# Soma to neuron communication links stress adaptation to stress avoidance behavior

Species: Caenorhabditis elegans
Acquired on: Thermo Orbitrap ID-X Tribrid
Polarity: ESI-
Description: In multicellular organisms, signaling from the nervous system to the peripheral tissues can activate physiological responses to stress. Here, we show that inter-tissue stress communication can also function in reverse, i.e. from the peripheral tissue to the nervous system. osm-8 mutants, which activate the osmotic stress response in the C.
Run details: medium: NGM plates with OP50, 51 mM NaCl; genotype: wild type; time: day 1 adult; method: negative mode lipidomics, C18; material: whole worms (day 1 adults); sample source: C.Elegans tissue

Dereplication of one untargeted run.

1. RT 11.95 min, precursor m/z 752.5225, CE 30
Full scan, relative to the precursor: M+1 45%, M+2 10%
strong (>30%): 303.2329 [C20H31O2-] 267.2328 [C17H31O2-] 305.2485 [C20H33O2-] 269.2484 [C17H33O2-]
medium (5-30%): 752.5233 [C42H75NO8P- (precursor)] 140.0116 [C2H7NO4P-] 196.0380 [C5H11NO5P-] 304.2354
weak (<5%): 466.2963 277.2170 [C18H29O2-] 268.2357 306.2528 270.2520 259.2427
Annotation?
[M-H]- of PE 37:4, C42H76NO8P (rule-based lipid annotation).

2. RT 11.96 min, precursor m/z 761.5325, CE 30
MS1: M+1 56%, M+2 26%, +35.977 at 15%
strong (>30%): 269.2485 [C17H33O2-] 281.2485 [C18H33O2-] 761.5350 [C41H78O10P- (precursor)]
medium (5-30%): 152.9958 [C3H6O5P-] 283.2659 270.2532 255.2335 [C16H31O2-]
weak (<5%): 241.2180 [C15H29O2-] 282.2524
Identity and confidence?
Head-group and chain ions give phosphatidylglycerol (or its isomer BMP): PG 17:0_18:1, C41H79O10P, [M-H]-.

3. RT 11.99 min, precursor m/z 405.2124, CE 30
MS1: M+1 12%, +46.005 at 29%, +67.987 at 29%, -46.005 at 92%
strong (>30%): 59.0139 [C2H3O2-]
medium (5-30%): 305.3802 104.1422 113.0609 [C6H9O2-]
What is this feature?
Composition C19H33O9-; not identified further. (p = 0.91)

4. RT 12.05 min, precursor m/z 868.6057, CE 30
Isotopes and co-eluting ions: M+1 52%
strong (>30%): 305.2486 [C20H33O2-] 281.2485 [C18H33O2-]
medium (5-30%): 794.5702 [C45H81NO8P- loss of C3H6O2] 306.2518 506.3251 [C25H49NO7P-]
weak (<5%): 795.5729 168.0430 282.2519 224.0692 488.3143
Identity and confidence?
Lipid: PC 18:1_20:3 (C46H84NO8P, [M+CH3COO]-). Chain lengths come from the fragments; sn-positions and double-bond positions are open.

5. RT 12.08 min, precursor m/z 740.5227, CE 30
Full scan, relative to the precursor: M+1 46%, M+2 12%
strong (>30%): 279.2330 [C18H31O2-] 281.2485 [C18H33O2-]
medium (5-30%): 740.5235 [C41H75NO8P- (precursor)] 280.2362
weak (<5%): 478.2939 140.0116 196.0379 282.2520
Best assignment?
[M-H]- of PE 18:1_18:2, C41H76NO8P (rule-based lipid annotation). Double-bond positions are not determined.

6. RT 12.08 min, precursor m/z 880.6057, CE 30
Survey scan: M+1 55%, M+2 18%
strong (>30%): 303.2328 [C20H31O2-] 295.2640 [C19H35O2-]
medium (5-30%): 806.5699 [C46H81NO8P- loss of C3H6O2] 520.3415 [C26H51NO7P-] 304.2359
weak (<5%): 807.5721 168.0427 296.2678 224.0698 259.2437 303.1958 502.3322
Best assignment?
phosphatidylcholine; PC 19:1_20:4; C47H84NO8P; [M+CH3COO]-.

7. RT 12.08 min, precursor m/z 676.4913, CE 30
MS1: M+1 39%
strong (>30%): 241.2173 [C15H29O2-] 255.2328 [C16H31O2-] 269.2485 [C17H33O2-]
medium (5-30%): 227.2015 [C14H27O2-] 676.4910 [C36H71NO8P- (precursor)]
weak (<5%): 140.0115 [C2H7NO4P-] 242.2202 196.0376 452.2755 213.1862 256.2361 270.2517 255.1984 438.2617
Which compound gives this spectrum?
phosphatidylethanolamine; PE 31:0; C36H72NO8P; [M-H]-.

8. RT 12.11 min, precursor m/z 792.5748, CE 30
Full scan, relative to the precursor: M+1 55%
strong (>30%): 269.2485 [C17H33O2-] 241.2173 [C15H29O2-]
medium (5-30%): 718.5383 [C39H77NO8P- loss of C3H6O2] 270.2521 466.2954
weak (<5%): 719.5425 269.2863 255.2337 168.0445 494.3271 242.2208 301.2180 303.2341 241.1857
What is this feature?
Lipid: PC 15:0_17:0 (C40H80NO8P, [M+CH3COO]-). Branching and the place of the chain on the backbone are not determined.

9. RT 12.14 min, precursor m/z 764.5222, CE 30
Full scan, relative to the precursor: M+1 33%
strong (>30%): 301.2171 [C20H29O2-] 283.2642 [C18H35O2-]
medium (5-30%): 257.2277 [C19H29-] 303.2333 [C20H31O2-] 480.3127 764.5275 [C43H75NO8P- (precursor)] 281.2481 [C18H33O2-] 140.0121 [C2H7NO4P-] 283.3014 [C19H39O-]
weak (<5%): 478.2982 182.8843 196.0381 [C5H11NO5P-] 216.2152 250.1777
What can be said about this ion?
Head-group and chain ions give phosphatidylethanolamine: PE 18:0_20:5, C43H76NO8P, [M-H]-.

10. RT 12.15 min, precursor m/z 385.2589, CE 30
strong (>30%): 59.0139 [C2H3O2-] 98.1331 351.6888 87.0087 [C3H3O3-] 213.1494 [C12H21O3- loss of C9H16O3]
Which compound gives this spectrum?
Composition C21H37O6-; not identified further. (p = 0.96)

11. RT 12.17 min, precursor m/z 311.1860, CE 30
strong (>30%): 223.2073 [C15H27O- loss of C2O4] 267.1972 [C16H27O3- loss of CO2] 164.2077
Identity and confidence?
Composition C17H27O5-; not identified further. (p = 0.98)

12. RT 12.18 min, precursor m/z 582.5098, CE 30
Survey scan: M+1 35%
strong (>30%): 522.4894 [C33H64NO3- loss of C2H4O2] 280.2648 [C18H34NO-]
medium (5-30%): 492.4756 254.2499 249.2229 [C17H29O-] 523.4911 490.4629 [C32H60NO2- loss of C3H8O3] 237.2229 [C16H29O-] 223.2069 [C15H27O-] 296.2589 [C18H34NO2-]
weak (<5%): 255.2341 474.4724 73.0816 404.8279
What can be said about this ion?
Lipid Cer 33:1;O2 (C33H65NO3, [M+CH3COO]-); chains and positions are not fixed. (p = 1.00)

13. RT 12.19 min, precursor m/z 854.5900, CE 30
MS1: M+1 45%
strong (>30%): 303.2332 [C20H31O2-] 269.2480 [C17H33O2-]
medium (5-30%): 780.5539 [C44H79NO8P- loss of C3H6O2] 494.3262 [C24H49NO7P-] 305.2497 259.2436 [C19H31-] 277.2178 [C18H29O2-] 279.2325 [C18H31O2-] 304.2387 295.2683
weak (<5%): 168.0446 [C11H6NO-] 224.0707 [C14H10NO2-] 317.3098 163.0947
Annotation?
[M+CH3COO]- of PC 17:0_20:4, C45H82NO8P (rule-based lipid annotation).

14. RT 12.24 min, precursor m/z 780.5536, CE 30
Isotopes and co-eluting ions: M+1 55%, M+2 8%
strong (>30%): 277.2171 [C18H29O2-] 303.2322 [C20H31O2-] 295.2636 [C19H35O2-]
medium (5-30%): 269.2481 [C17H33O2-] 780.5573 [C44H79NO8P- (precursor)] 304.2350 303.2701 [C21H35O-] 296.2684 224.0696 [C7H15NO5P-]
What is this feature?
Ion C44H79NO8P-, likely [M-H]- of C44H80NO8P; structure open. Class: Glycerophospholipids. (p = 0.98)

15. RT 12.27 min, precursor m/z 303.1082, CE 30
strong (>30%): 59.0139 [C2H3O2-] 87.0087 [C3H3O3-]
medium (5-30%): 113.0605 [C6H9O2- loss of C7H10O6] 97.0662 [C6H9O-] 185.1116 121.8894
Best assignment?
Composition C13H19O8-; not identified further. (p = 0.93)

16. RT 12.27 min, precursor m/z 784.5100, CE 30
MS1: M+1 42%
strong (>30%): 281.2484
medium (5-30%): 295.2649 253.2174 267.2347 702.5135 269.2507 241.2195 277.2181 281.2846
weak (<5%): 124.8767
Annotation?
No confident match or formula.

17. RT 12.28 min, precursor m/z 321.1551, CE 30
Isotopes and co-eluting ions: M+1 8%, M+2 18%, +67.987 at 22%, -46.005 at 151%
strong (>30%): 59.0139 [C2H3O2-]
medium (5-30%): 56.9180 57.9992 113.0600 [C6H9O2-]
Annotation?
Composition C14H25O8-; not identified further. (p = 0.96)

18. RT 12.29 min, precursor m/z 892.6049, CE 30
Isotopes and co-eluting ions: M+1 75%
strong (>30%): 301.2166 [C20H29O2-] 309.2797 [C20H37O2-]
medium (5-30%): 818.5682 [C47H81NO8P- loss of C3H6O2] 257.2288 121.0297 [C7H5O2-] 267.2331 [C17H31O2-] 534.3593 136.0360 168.0422 [C4H11NO4P-] 328.2194 101.1160 260.0504 397.8225 190.1001
What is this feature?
Level 3: PC 20:1_20:5 | C48H84NO8P | [M+CH3COO]-. Chain lengths come from the fragments; sn-positions and double-bond positions are open.

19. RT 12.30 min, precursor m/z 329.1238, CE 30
strong (>30%): 59.0138 [C2H3O2-]
medium (5-30%): 87.0087 [C3H3O3-] 55.0385 57.9828
What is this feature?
Composition C15H21O8-; not identified further. (p = 0.90)

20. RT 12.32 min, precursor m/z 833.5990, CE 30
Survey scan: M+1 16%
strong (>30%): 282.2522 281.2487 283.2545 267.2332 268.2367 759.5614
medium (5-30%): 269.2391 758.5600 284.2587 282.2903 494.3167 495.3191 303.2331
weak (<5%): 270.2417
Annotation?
Unknown.

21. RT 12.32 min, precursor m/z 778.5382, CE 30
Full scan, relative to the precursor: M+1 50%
strong (>30%): 303.2330 [C20H31O2-] 295.2641 [C19H35O2-]
medium (5-30%): 303.2745 304.2370
weak (<5%): 196.0391
Which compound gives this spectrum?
Fragments are those of a phosphatidylethanolamine. Mass fits PE 19:1_20:4, C44H78NO8P, as [M-H]-.

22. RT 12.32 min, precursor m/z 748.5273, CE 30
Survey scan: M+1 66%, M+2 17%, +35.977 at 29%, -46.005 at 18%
strong (>30%): 303.2330 [C20H31O2-]
medium (5-30%): 462.3015 304.2381 748.5356 [C43H75NO7P- (precursor)] 301.2175 [C20H29O2-]
weak (<5%): 484.7269 352.7193 94.0657 [C6H8N-] 191.0751
Which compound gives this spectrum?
Composition C43H75NO7P-; not identified further. Class: Glycerophospholipids. (p = 1.00)

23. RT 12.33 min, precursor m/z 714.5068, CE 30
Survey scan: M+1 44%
strong (>30%): 267.2329 [C17H31O2-]
medium (5-30%): 714.5079 [C39H73NO8P- (precursor)] 268.2363
weak (<5%): 464.2780 140.0117 196.0378 446.2678
Identity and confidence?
Fragments are those of a phosphatidylethanolamine. Mass fits PE 17:1_17:1, C39H74NO8P, as [M-H]-.

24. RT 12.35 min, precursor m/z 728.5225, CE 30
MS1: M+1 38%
strong (>30%): 267.2328 [C17H31O2-] 281.2484 [C18H33O2-]
medium (5-30%): 728.5239 [C40H75NO8P- (precursor)] 268.2370
weak (<5%): 478.2990 140.0124 282.2530 196.0385 267.2024 256.0633
Which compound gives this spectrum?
Head-group and chain ions give phosphatidylethanolamine: PE 17:1_18:1, C40H76NO8P, [M-H]-.

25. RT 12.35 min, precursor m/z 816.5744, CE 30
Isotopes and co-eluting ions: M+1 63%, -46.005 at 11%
strong (>30%): 281.2486 [C18H33O2-] 267.2324 [C17H31O2-]
medium (5-30%): 756.5534 [C42H79NO8P- loss of C2H4O2] 781.9834
weak (<5%): 224.0706 283.7542
Which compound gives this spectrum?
Fragments are those of a phosphatidylcholine. Mass fits PC 17:1_18:1, C43H82NO8P, as [M+HCOO]-.

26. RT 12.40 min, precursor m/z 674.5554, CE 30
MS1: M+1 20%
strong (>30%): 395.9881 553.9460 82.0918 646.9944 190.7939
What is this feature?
Not annotated.

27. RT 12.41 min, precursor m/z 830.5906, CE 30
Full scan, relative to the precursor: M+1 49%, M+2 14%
strong (>30%): 281.2485 [C18H33O2-] 267.2328 [C17H31O2-]
medium (5-30%): 756.5544 [C42H79NO8P- loss of C3H6O2] 282.2516 492.3097 [C24H47NO7P-]
weak (<5%): 757.5574 168.0429 268.2364 224.0692 506.3246 474.2984
Which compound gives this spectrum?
Head-group and chain ions give phosphatidylcholine: PC 17:1_18:1, C43H82NO8P, [M+CH3COO]-.

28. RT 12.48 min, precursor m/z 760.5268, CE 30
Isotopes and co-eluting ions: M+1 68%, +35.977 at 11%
strong (>30%): 301.2170 [C20H29O2-]
medium (5-30%): 476.3138 [C24H47NO6P-] 257.2275 [C19H29-] 458.3040 [C24H45NO5P-] 302.2222 301.2565 267.2342 760.5228 [C44H75NO7P- (precursor)] 140.0126 [C2H7NO4P-] 196.0380 [C5H11NO5P-] 585.8619 725.8444
weak (<5%): 223.8780
What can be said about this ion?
Ion C44H75NO7P-, likely [M-H]- of C44H76NO7P; structure open. Class: Glycerophospholipids. (p = 0.96)

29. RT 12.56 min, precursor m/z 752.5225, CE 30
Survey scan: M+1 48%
strong (>30%): 303.2328 [C20H31O2-] 269.2484 [C17H33O2-] 277.2170 [C18H29O2-]
medium (5-30%): 295.2637 [C19H35O2-] 752.5221 [C42H75NO8P- (precursor)] 259.2428 [C19H31-] 466.2935 [C22H45NO7P-] 140.0114 [C2H7NO4P-]
weak (<5%): 196.0382 [C5H11NO5P-] 304.2367 270.2521 278.2199 492.3108 78.9590
Which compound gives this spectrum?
[M-H]- of PE 17:0_20:4, C42H76NO8P (rule-based lipid annotation).

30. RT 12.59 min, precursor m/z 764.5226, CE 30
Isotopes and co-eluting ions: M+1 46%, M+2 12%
strong (>30%): 301.2171 [C20H29O2-] 283.2641 [C18H35O2-]
medium (5-30%): 257.2273 [C19H29-] 764.5233 [C43H75NO8P- (precursor)] 480.3110 140.0116 [C2H7NO4P-] 196.0379 [C5H11NO5P-] 302.2207
weak (<5%): 203.1802 284.2679 462.2988
What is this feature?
Fragments are those of a phosphatidylethanolamine. Mass fits PE 18:0_20:5, C43H76NO8P, as [M-H]-.

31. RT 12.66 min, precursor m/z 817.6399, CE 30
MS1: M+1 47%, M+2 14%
strong (>30%): 627.5569 281.2485 [C18H33O2-] 757.6208 [C43H86N2O6P- loss of C2H4O2] 255.2330 [C16H31O2-] 744.5557 [C41H79NO8P- loss of C4H11N]
medium (5-30%): 147.0661 [C6H11O4-] 295.2646 [C19H35O2-] 131.0349 [C5H7O4-] 101.0243 [C4H5O3-] 628.5605 241.2177 [C15H29O2-] 113.0243 [C5H5O3-] 111.0450 [C6H7O2-] 758.6210
What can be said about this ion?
Lipid: SM 39:1;O2 (C44H89N2O6P, [M+HCOO]-).

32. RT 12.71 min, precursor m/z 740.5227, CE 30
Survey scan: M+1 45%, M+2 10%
strong (>30%): 305.2485 [C20H33O2-] 255.2328 [C16H31O2-]
medium (5-30%): 740.5233 [C41H75NO8P- (precursor)] 306.2517
weak (<5%): 452.2780 [C21H43NO7P-] 279.2327 [C18H31O2-] 140.0116 [C2H7NO4P-] 265.2168 196.0377 281.2487 256.2364 434.2664 295.2637
What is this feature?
Head-group and chain ions give phosphatidylethanolamine: PE 16:0_20:3, C41H76NO8P, [M-H]-.

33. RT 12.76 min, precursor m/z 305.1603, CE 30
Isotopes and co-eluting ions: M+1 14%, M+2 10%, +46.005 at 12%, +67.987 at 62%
strong (>30%): 59.0138 [C2H3O2-]
medium (5-30%): 113.0606 [C6H9O2- loss of C8H16O5] 97.0657 [C6H9O-] 183.0008 51.9494 222.1944
Identity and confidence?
Composition C14H25O7-; not identified further. (p = 0.97)
